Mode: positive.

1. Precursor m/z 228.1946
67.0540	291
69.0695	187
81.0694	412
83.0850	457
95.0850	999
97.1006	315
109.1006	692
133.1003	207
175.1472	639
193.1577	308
The ion is C13H26NO2+. Likely class: Fatty Acyls. tR 9.9 min.

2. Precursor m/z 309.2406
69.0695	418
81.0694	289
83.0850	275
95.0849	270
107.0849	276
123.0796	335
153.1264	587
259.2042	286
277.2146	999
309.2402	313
Assigned ions: 277.2146 C18H29O2+, 259.2042 C18H27O+, 153.1264 C10H17O+, 123.0796 C8H11O+, 81.0694 C6H9+, 69.0695 C5H9+. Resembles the [M+H-H2O]+ spectrum of FA 18:1;O methyl ester (m/z 295.2632); the precursor differs by +O -H2. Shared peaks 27, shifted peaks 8. Ion formula C19H33O3+. Reads as CH2 oxidized to a carbonyl. The formula is firmer than the structure. tR 10.0 min.

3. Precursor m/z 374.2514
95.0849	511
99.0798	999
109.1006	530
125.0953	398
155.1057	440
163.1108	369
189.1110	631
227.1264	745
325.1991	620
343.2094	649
Main product ions: 343.2094 C18H31O6+, 325.1991 C18H29O5+, 227.1264 C12H19O4+, 189.1110 C9H17O4+, 109.1006 C8H13+, 99.0798 C6H11O+. Ion C19H36NO6+, likely [M+NH4]+ of C19H32O6; structure open. tR 10.0 min.

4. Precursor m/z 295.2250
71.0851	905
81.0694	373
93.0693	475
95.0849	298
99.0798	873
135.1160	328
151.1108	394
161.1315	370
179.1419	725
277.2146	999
The ion is C18H31O3+. Likely class: Fatty Acyls. tR 10.0 min.

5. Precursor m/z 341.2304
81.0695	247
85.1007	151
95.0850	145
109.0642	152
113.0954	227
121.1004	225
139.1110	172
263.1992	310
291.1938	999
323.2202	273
The ion is C19H33O5+. tR 9.9 min.

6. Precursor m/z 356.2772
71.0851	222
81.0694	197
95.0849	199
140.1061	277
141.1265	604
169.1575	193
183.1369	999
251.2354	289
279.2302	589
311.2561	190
The ion is C20H38NO4+. tR 9.9 min.

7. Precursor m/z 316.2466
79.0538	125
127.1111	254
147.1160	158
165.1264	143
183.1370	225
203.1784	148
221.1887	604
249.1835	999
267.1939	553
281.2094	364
The ion is C17H34NO4+. tR 9.9 min.

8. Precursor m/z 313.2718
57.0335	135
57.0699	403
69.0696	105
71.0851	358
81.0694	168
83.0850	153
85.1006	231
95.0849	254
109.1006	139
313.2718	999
Fragment formulas: 71.0851 C5H11+, 57.0699 C4H9+. The ion is C19H37O3+. Likely class: Glycerolipids. May be an in-source fragment. tR 9.9 min.

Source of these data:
Listed for the study as a whole: environmental samples, Synechococcus
Mass spectrometer: Q Exactive Plus
Study design: Interlaboratory comparison of LC-MS analysis of marine dissolved organic matter and algal extracts. Samples include an algal extract (A), a marine sample (M), and mixtures of the algal extract spiked into M at different amounts, run in triplicate.
Preparation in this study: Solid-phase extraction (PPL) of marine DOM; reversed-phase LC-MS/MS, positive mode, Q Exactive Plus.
This injection: material: algal extract; method: positive mode MS2, Q Exactive Plus
Title: DOM Inter-Laboratory-LCMS-2021-Lab030
MassIVE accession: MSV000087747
